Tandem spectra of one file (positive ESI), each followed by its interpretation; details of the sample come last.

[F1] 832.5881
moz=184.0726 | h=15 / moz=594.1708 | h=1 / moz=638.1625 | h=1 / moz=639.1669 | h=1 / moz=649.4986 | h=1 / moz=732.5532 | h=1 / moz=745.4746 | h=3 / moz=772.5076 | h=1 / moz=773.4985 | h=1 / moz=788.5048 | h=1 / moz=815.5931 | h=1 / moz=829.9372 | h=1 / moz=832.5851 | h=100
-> Fragments are those of a phosphatidylcholine. Mass fits PC 40:7, C48H82NO8P, as [M+H]+. Observed at 360 s.
Peak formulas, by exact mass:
- 184.0726 C5H15NO4P+
- 832.5851 C48H83NO8P+ precursor

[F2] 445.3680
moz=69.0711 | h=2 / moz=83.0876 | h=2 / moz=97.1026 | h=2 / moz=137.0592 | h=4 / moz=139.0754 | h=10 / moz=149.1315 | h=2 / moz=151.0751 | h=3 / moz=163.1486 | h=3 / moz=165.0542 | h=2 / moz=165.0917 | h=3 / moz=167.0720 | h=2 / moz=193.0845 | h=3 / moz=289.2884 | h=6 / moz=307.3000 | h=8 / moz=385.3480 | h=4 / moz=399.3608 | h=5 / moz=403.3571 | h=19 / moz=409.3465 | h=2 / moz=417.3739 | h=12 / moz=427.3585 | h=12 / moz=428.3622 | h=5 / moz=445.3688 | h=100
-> The ion is C29H49O3+. Estimated probability 0.98. Observed at 384 s.
Peak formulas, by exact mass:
- 69.0711 C5H9+
- 137.0592 C8H9O2+
- 139.0754 C8H11O2+
- 149.1315 C11H17+
- 151.0751 C9H11O2+
- 163.1486 C12H19+
- 165.0542 C9H9O3+
- 165.0917 C10H13O2+
- 289.2884 C21H37+ (C8H12O3 lost)
- 307.3000 C21H39O+ (C8H10O2 lost)
- 385.3480 C27H45O+ (C2H4O2 lost)
- 399.3608 C28H47O+ (CH2O2 lost)
- 403.3571 C27H47O2+ (C2H2O lost)
- 409.3465 C29H45O+ (2 H2O lost)
- 417.3739 C28H49O2+ (CO lost)
- 427.3585 C29H47O2+ (H2O lost)
- 445.3688 C29H49O3+ precursor

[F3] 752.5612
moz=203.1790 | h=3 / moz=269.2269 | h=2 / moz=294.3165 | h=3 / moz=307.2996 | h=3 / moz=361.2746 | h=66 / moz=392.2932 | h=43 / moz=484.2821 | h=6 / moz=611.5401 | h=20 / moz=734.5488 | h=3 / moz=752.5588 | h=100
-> Lipid PE O-38:5 (C43H78NO7P, [M+H]+); chains and positions are not fixed. Estimated probability 0.99. Observed at 433 s.
Peak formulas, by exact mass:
- 203.1790 C15H23+
- 294.3165 C20H40N+
- 361.2746 C23H37O3+
- 484.2821 C25H43NO6P+
- 611.5401 C41H71O3+ (C2H8NO4P lost)
- 734.5488 C43H77NO6P+ (H2O lost)
- 752.5588 C43H79NO7P+ precursor

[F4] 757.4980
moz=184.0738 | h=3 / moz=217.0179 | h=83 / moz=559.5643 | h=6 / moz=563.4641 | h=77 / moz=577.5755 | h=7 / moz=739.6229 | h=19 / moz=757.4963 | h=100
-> No annotation. Observed at 438 s.

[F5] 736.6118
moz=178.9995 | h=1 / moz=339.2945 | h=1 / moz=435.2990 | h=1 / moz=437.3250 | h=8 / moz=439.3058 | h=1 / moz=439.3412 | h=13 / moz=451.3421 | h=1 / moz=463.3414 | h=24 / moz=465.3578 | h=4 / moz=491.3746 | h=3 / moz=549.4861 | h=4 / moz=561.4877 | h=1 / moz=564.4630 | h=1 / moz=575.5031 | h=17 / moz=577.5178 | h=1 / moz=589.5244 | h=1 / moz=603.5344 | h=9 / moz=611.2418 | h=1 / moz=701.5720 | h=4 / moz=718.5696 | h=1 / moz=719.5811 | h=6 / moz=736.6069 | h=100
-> Ion formula probably C44H82NO7+. Estimated probability 0.61. Observed at 469 s.
Candidates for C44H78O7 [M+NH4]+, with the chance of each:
- CCC=CCCCCOC(CCCCC(=O)OCC(CO)COC(=O)CCCCCCCC=CCC=CCCCCC)OCCCCC=CCC: 0.15
- CCCCCC=CCC=CCCCCCCCC(=O)OCC(CO)COC(=O)CCC(OCCC=CCCCCC)OCCC=CCCCCC: 0.13
- something else: 0.72
Peak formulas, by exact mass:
- 437.3250 C26H45O5+
- 439.3058 C25H43O6+
- 439.3412 C26H47O5+
- 463.3414 C28H47O5+
- 465.3578 C28H49O5+
- 491.3746 C30H51O5+
- 549.4861 C35H65O4+ (C9H17NO3 lost)
- 561.4877 C36H65O4+ (C8H17NO3 lost)
- 564.4630 C34H62NO5+ (C10H20O2 lost)
- 575.5031 C37H67O4+ (C7H15NO3 lost)
- 577.5178 C37H69O4+ (C7H13NO3 lost)
- 603.5344 C39H71O4+ (C5H11NO3 lost)
- 701.5720 C44H77O6+ (H2O + NH3 lost)
- 719.5811 C44H79O7+ (NH3 lost)
- 736.6069 C44H82NO7+ precursor

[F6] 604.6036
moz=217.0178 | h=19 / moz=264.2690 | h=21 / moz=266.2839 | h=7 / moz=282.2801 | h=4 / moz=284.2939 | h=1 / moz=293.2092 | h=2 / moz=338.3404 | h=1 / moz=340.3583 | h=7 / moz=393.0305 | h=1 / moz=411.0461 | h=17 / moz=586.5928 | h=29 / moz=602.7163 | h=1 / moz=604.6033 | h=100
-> Head-group and chain ions give ceramide: Cer 18:1;O2/22:0, C40H79NO3, [M+H-H2O]+. Observed at 490 s.
Peak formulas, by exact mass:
- 264.2690 C18H34N+
- 266.2839 C18H36N+
- 282.2801 C18H36NO+
- 340.3583 C22H46NO+
- 586.5928 C40H76NO+ (H2O lost)
- 604.6033 C40H78NO2+ precursor

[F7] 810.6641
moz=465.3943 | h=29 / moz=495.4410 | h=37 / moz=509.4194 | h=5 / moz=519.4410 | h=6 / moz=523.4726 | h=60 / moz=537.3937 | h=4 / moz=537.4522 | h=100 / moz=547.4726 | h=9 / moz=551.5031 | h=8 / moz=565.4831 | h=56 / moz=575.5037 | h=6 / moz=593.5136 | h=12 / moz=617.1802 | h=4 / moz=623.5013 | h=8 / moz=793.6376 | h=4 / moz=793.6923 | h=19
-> Level 3: TG 48:7 | C51H84O6 | [M+NH4]+. Only the total of carbons and double bonds is known. Observed at 548 s.
Peak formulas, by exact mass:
- 465.3943 C29H53O4+
- 495.4410 C31H59O4+
- 509.4194 C31H57O5+
- 519.4410 C33H59O4+
- 523.4726 C33H63O4+
- 537.4522 C33H61O5+
- 547.4726 C35H63O4+
- 551.5031 C35H67O4+
- 565.4831 C35H65O5+
- 575.5037 C37H67O4+
- 593.5136 C37H69O5+
- 623.5013 C41H67O4+ (C10H21NO2 lost)

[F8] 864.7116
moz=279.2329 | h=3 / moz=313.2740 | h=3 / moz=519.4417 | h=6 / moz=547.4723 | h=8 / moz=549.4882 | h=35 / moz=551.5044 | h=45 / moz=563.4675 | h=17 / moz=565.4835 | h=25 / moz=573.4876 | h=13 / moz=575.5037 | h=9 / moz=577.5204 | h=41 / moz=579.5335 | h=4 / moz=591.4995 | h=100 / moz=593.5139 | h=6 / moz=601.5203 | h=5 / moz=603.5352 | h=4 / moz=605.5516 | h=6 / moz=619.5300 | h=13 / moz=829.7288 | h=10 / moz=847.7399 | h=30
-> Ion formula probably C55H94NO6+. Observed at 573 s.
Peak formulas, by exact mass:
- 519.4417 C33H59O4+
- 547.4723 C35H63O4+
- 549.4882 C35H65O4+
- 551.5044 C35H67O4+
- 563.4675 C35H63O5+
- 565.4835 C35H65O5+
- 573.4876 C37H65O4+
- 575.5037 C37H67O4+
- 577.5204 C37H69O4+
- 579.5335 C37H71O4+
- 591.4995 C37H67O5+
- 593.5139 C37H69O5+
- 601.5203 C39H69O4+
- 603.5352 C39H71O4+
- 605.5516 C39H73O4+
- 619.5300 C39H71O5+

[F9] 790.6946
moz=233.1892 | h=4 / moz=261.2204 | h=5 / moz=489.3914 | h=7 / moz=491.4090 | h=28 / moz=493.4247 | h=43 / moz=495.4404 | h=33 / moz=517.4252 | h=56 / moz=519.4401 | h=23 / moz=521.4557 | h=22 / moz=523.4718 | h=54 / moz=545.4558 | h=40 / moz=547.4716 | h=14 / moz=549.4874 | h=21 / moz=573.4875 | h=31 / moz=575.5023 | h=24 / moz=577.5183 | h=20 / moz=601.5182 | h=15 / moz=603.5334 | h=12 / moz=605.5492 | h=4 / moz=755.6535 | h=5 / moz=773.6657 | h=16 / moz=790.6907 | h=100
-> triacylglycerol; TG 46:3; C49H88O6; [M+NH4]+. Observed at 580 s.
Peak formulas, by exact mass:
- 233.1892 C16H25O+
- 261.2204 C18H29O+
- 489.3914 C31H53O4+
- 491.4090 C31H55O4+
- 493.4247 C31H57O4+
- 495.4404 C31H59O4+
- 517.4252 C33H57O4+
- 519.4401 C33H59O4+
- 521.4557 C33H61O4+
- 523.4718 C33H63O4+
- 545.4558 C35H61O4+
- 547.4716 C35H63O4+
- 549.4874 C35H65O4+
- 573.4875 C37H65O4+
- 575.5023 C37H67O4+
- 577.5183 C37H69O4+
- 601.5182 C39H69O4+ (C10H23NO2 lost)
- 603.5334 C39H71O4+ (C10H21NO2 lost)
- 605.5492 C39H73O4+ (C10H19NO2 lost)
- 755.6535 C49H87O5+ (H2O + NH3 lost)
- 773.6657 C49H89O6+ (NH3 lost)
- 790.6907 C49H92NO6+ precursor

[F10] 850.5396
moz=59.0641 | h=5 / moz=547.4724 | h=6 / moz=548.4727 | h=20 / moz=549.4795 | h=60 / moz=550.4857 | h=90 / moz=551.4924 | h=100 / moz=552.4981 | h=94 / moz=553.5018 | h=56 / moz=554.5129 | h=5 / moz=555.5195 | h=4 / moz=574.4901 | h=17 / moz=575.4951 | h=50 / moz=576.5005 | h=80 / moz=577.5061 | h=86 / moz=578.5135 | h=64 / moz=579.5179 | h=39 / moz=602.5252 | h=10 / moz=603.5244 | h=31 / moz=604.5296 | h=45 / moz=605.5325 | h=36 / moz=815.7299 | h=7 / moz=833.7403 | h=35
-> Unassigned. Observed at 605 s.

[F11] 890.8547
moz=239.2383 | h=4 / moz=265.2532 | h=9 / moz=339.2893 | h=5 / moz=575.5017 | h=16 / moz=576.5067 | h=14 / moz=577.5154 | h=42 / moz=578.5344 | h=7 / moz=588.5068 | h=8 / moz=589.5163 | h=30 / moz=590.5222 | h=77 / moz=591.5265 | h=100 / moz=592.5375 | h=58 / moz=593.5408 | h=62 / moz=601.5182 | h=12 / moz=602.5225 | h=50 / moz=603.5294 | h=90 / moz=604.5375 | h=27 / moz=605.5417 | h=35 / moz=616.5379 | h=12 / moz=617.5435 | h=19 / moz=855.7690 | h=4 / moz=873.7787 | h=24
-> Unassigned. Observed at 628 s.

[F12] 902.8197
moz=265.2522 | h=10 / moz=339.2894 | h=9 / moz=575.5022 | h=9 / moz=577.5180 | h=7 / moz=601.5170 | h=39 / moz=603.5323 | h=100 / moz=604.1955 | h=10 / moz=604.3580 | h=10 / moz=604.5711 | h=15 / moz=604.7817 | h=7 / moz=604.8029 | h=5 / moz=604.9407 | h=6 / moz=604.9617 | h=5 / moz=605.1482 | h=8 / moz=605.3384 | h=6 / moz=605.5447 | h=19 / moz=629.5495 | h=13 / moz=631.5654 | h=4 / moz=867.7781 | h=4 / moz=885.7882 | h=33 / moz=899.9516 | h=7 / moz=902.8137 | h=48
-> triacylglycerol; TG 54:3; C57H104O6; [M+NH4]+. Observed at 631 s.
Peak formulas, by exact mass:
- 265.2522 C18H33O+
- 339.2894 C21H39O3+
- 575.5022 C37H67O4+
- 577.5180 C37H69O4+
- 601.5170 C39H69O4+
- 603.5323 C39H71O4+
- 604.5711 C39H74NO3+
- 629.5495 C41H73O4+
- 867.7781 C57H103O5+ (H2O + NH3 lost)
- 885.7882 C57H105O6+ (NH3 lost)
- 902.8137 C57H108NO6+ precursor

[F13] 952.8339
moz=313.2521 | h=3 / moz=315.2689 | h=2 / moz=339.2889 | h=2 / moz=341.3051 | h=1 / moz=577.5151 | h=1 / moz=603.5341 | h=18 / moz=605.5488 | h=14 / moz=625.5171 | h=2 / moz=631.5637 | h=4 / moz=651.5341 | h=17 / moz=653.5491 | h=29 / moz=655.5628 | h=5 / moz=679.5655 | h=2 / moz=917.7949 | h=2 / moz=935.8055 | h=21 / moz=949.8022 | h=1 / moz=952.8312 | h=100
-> triacylglycerol; TG 58:6; C61H106O6; [M+NH4]+. Observed at 632 s.
Peak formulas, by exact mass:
- 313.2521 C22H33O+
- 315.2689 C22H35O+
- 339.2889 C21H39O3+
- 603.5341 C39H71O4+
- 605.5488 C39H73O4+
- 625.5171 C41H69O4+
- 631.5637 C41H75O4+
- 651.5341 C43H71O4+
- 653.5491 C43H73O4+
- 655.5628 C43H75O4+
- 679.5655 C45H75O4+
- 917.7949 C61H105O5+ (H2O + NH3 lost)
- 935.8055 C61H107O6+ (NH3 lost)
- 952.8312 C61H110NO6+ precursor

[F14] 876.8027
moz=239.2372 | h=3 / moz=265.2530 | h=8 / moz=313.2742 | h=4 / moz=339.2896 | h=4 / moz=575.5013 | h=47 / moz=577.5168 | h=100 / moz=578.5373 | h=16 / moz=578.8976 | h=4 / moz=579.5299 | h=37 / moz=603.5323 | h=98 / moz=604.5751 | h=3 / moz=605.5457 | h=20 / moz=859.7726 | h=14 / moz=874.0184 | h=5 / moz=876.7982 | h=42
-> Lipid: TG 52:2 (C55H102O6, [M+NH4]+). Observed at 639 s.
Peak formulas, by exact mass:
- 265.2530 C18H33O+
- 575.5013 C37H67O4+
- 577.5168 C37H69O4+
- 603.5323 C39H71O4+
- 859.7726 C55H103O6+ (NH3 lost)
- 876.7982 C55H106NO6+ precursor

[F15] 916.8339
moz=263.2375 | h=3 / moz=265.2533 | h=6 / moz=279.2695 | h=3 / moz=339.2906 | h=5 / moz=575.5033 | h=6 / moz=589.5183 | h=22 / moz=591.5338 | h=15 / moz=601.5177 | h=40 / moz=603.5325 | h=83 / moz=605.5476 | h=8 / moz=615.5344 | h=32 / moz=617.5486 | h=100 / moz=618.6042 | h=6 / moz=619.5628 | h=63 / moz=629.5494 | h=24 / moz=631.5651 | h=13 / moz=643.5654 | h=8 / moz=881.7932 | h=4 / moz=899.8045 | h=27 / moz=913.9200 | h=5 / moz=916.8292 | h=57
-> Lipid: TG 55:3 (C58H106O6, [M+NH4]+). Observed at 639 s.
Peak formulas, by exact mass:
- 265.2533 C18H33O+
- 339.2906 C21H39O3+
- 575.5033 C37H67O4+
- 589.5183 C38H69O4+
- 591.5338 C38H71O4+
- 601.5177 C39H69O4+
- 603.5325 C39H71O4+
- 605.5476 C39H73O4+
- 615.5344 C40H71O4+
- 617.5486 C40H73O4+
- 619.5628 C40H75O4+
- 629.5494 C41H73O4+
- 631.5651 C41H75O4+
- 643.5654 C42H75O4+
- 881.7932 C58H105O5+ (H2O + NH3 lost)
- 899.8045 C58H107O6+ (NH3 lost)
- 916.8292 C58H110NO6+ precursor

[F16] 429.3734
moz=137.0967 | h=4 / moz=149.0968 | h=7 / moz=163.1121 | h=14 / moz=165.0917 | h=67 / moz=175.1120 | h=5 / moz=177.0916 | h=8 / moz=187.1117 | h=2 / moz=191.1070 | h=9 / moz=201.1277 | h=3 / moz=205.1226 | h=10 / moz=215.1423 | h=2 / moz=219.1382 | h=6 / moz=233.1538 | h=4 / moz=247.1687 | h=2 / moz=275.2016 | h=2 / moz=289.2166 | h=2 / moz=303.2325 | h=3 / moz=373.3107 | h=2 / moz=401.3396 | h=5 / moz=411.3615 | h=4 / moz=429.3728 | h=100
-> The ion is C29H49O2+. Likely class: Prenol lipids. Estimated probability 0.99. Observed at 640 s.
Peak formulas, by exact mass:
- 137.0967 C9H13O+
- 149.0968 C10H13O+
- 163.1121 C11H15O+
- 165.0917 C10H13O2+
- 175.1120 C12H15O+
- 177.0916 C11H13O2+
- 191.1070 C12H15O2+
- 201.1277 C14H17O+
- 205.1226 C13H17O2+
- 219.1382 C14H19O2+
- 233.1538 C15H21O2+ (C14H28 lost)
- 303.2325 C20H31O2+ (C9H18 lost)
- 401.3396 C27H45O2+ (C2H4 lost)
- 411.3615 C29H47O+ (H2O lost)
- 429.3728 C29H49O2+ precursor

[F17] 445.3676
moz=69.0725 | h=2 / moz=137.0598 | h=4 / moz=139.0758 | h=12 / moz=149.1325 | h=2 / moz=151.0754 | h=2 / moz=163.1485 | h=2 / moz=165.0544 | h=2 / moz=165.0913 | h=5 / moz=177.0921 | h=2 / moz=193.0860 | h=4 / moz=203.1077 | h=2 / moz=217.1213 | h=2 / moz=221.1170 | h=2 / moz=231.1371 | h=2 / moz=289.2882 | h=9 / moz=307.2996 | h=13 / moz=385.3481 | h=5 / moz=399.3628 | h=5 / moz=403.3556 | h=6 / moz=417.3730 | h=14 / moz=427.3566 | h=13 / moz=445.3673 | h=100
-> The ion is C29H49O3+. Estimated probability 0.98. Observed at 641 s.
Peak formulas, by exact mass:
- 137.0598 C8H9O2+
- 139.0758 C8H11O2+
- 149.1325 C11H17+
- 151.0754 C9H11O2+
- 163.1485 C12H19+
- 165.0544 C9H9O3+
- 165.0913 C10H13O2+
- 177.0921 C11H13O2+
- 193.0860 C11H13O3+
- 203.1077 C13H15O2+
- 217.1213 C14H17O2+
- 221.1170 C13H17O3+
- 231.1371 C15H19O2+
- 289.2882 C21H37+ (C8H12O3 lost)
- 307.2996 C21H39O+ (C8H10O2 lost)
- 385.3481 C27H45O+ (C2H4O2 lost)
- 399.3628 C28H47O+ (CH2O2 lost)
- 403.3556 C27H47O2+ (C2H2O lost)
- 417.3730 C28H49O2+ (CO lost)
- 427.3566 C29H47O2+ (H2O lost)
- 445.3673 C29H49O3+ precursor

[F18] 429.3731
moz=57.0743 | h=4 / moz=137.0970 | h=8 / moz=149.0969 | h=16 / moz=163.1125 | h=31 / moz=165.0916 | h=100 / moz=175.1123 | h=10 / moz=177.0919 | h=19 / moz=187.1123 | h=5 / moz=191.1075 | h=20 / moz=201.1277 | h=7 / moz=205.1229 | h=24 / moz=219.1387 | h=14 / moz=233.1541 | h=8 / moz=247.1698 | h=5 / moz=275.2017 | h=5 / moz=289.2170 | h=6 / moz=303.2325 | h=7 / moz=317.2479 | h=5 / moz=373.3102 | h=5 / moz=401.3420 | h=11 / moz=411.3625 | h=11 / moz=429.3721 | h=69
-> The ion is C29H49O2+. Likely class: Prenol lipids. Possibly formed in the source. Estimated probability 0.99. Observed at 651 s.
Peak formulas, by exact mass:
- 137.0970 C9H13O+
- 149.0969 C10H13O+
- 163.1125 C11H15O+
- 165.0916 C10H13O2+
- 175.1123 C12H15O+
- 177.0919 C11H13O2+
- 187.1123 C13H15O+
- 191.1075 C12H15O2+
- 201.1277 C14H17O+
- 205.1229 C13H17O2+
- 219.1387 C14H19O2+
- 233.1541 C15H21O2+ (C14H28 lost)
- 247.1698 C16H23O2+ (C13H26 lost)
- 275.2017 C18H27O2+ (C11H22 lost)
- 289.2170 C19H29O2+ (C10H20 lost)
- 303.2325 C20H31O2+ (C9H18 lost)
- 317.2479 C21H33O2+ (C8H16 lost)
- 373.3102 C25H41O2+ (C4H8 lost)
- 401.3420 C27H45O2+ (C2H4 lost)
- 411.3625 C29H47O+ (H2O lost)
- 429.3721 C29H49O2+ precursor

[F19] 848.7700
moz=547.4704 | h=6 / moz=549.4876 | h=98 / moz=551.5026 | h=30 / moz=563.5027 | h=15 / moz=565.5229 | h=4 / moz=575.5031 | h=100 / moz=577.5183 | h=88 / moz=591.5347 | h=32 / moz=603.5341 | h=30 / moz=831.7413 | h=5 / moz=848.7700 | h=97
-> triacylglycerol; TG 50:2; C53H98O6; [M+NH4]+. Observed at 652 s.
Peak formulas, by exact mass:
- 547.4704 C35H63O4+
- 549.4876 C35H65O4+
- 551.5026 C35H67O4+
- 563.5027 C36H67O4+
- 565.5229 C36H69O4+
- 575.5031 C37H67O4+
- 577.5183 C37H69O4+
- 591.5347 C38H71O4+
- 603.5341 C39H71O4+
- 831.7413 C53H99O6+ (NH3 lost)
- 848.7700 C53H102NO6+ precursor

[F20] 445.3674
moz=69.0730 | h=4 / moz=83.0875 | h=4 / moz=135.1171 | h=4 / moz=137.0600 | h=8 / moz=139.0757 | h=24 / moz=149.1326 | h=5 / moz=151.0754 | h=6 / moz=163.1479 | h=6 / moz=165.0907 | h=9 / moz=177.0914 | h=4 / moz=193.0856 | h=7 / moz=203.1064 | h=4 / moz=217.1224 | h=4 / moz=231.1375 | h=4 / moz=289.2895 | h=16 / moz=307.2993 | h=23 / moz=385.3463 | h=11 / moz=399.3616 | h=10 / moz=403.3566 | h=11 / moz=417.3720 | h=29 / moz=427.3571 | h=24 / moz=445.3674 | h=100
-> The ion is C29H49O3+. Estimated probability 0.98. Observed at 653 s.
Peak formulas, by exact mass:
- 135.1171 C10H15+
- 137.0600 C8H9O2+
- 139.0757 C8H11O2+
- 149.1326 C11H17+
- 151.0754 C9H11O2+
- 163.1479 C12H19+
- 165.0907 C10H13O2+
- 177.0914 C11H13O2+
- 193.0856 C11H13O3+
- 203.1064 C13H15O2+
- 217.1224 C14H17O2+
- 231.1375 C15H19O2+
- 289.2895 C21H37+ (C8H12O3 lost)
- 307.2993 C21H39O+ (C8H10O2 lost)
- 385.3463 C27H45O+ (C2H4O2 lost)
- 399.3616 C28H47O+ (CH2O2 lost)
- 403.3566 C27H47O2+ (C2H2O lost)
- 417.3720 C28H49O2+ (CO lost)
- 427.3571 C29H47O2+ (H2O lost)
- 445.3674 C29H49O3+ precursor

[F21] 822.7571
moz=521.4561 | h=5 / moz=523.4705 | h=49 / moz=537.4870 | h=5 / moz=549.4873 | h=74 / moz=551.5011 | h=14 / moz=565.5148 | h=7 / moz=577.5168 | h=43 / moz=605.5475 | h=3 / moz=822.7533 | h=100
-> Lipid: TG 48:1 (C51H96O6, [M+NH4]+). Observed at 653 s.
Peak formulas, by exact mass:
- 521.4561 C33H61O4+
- 523.4705 C33H63O4+
- 537.4870 C34H65O4+
- 549.4873 C35H65O4+
- 551.5011 C35H67O4+
- 577.5168 C37H69O4+
- 605.5475 C39H73O4+
- 822.7533 C51H100NO6+ precursor

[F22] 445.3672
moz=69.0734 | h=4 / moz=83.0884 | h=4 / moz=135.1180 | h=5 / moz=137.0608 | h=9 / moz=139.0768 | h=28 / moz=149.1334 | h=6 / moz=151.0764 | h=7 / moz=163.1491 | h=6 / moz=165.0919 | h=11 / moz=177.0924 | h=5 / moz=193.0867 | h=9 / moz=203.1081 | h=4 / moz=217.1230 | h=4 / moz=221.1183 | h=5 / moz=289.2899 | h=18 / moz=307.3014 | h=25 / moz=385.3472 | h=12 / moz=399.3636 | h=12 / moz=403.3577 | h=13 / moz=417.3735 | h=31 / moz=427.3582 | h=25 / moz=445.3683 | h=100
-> The ion is C29H49O3+. Estimated probability 0.98. Observed at 664 s.
Peak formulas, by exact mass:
- 135.1180 C10H15+
- 137.0608 C8H9O2+
- 149.1334 C11H17+
- 151.0764 C9H11O2+
- 163.1491 C12H19+
- 165.0919 C10H13O2+
- 177.0924 C11H13O2+
- 193.0867 C11H13O3+
- 203.1081 C13H15O2+
- 217.1230 C14H17O2+
- 221.1183 C13H17O3+
- 289.2899 C21H37+ (C8H12O3 lost)
- 307.3014 C21H39O+ (C8H10O2 lost)
- 385.3472 C27H45O+ (C2H4O2 lost)
- 399.3636 C28H47O+ (CH2O2 lost)
- 403.3577 C27H47O2+ (C2H2O lost)
- 417.3735 C28H49O2+ (CO lost)
- 427.3582 C29H47O2+ (H2O lost)
- 445.3683 C29H49O3+ precursor

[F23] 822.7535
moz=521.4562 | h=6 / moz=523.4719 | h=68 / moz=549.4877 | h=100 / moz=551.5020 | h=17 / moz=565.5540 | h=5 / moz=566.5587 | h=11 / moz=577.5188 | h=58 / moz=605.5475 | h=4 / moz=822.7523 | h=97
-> triacylglycerol; TG 48:1; C51H96O6; [M+NH4]+. Observed at 664 s.
Peak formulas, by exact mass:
- 521.4562 C33H61O4+
- 523.4719 C33H63O4+
- 549.4877 C35H65O4+
- 551.5020 C35H67O4+
- 565.5540 C37H73O3+
- 577.5188 C37H69O4+
- 605.5475 C39H73O4+
- 822.7523 C51H100NO6+ precursor

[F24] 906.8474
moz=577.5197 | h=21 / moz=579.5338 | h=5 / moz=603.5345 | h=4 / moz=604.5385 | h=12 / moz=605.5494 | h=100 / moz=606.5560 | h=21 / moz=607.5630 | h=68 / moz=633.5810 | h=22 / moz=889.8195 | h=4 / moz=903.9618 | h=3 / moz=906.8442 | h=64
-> Level 3: TG 54:1 | C57H108O6 | [M+NH4]+. Observed at 665 s.
Peak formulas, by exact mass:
- 577.5197 C37H69O4+
- 579.5338 C37H71O4+
- 605.5494 C39H73O4+
- 607.5630 C39H75O4+
- 633.5810 C41H77O4+
- 906.8442 C57H112NO6+ precursor

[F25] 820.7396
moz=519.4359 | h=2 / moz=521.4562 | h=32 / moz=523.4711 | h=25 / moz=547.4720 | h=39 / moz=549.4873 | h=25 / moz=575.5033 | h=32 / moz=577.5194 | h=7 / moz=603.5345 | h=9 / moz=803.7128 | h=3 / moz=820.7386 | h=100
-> Lipid: TG 48:2 (C51H94O6, [M+NH4]+). Only the total of carbons and double bonds is known. Observed at 669 s.
Peak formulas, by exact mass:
- 521.4562 C33H61O4+
- 523.4711 C33H63O4+
- 547.4720 C35H63O4+
- 549.4873 C35H65O4+
- 575.5033 C37H67O4+
- 577.5194 C37H69O4+
- 603.5345 C39H71O4+
- 803.7128 C51H95O6+ (NH3 lost)
- 820.7386 C51H98NO6+ precursor

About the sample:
Species: Homo sapiens
Material: white subcutaneous adipose tissue
Method: QTOF positive mode
Title: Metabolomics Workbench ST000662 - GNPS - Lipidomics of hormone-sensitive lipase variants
Tags: Metabolomics Workbench, ST000662, MS analysis
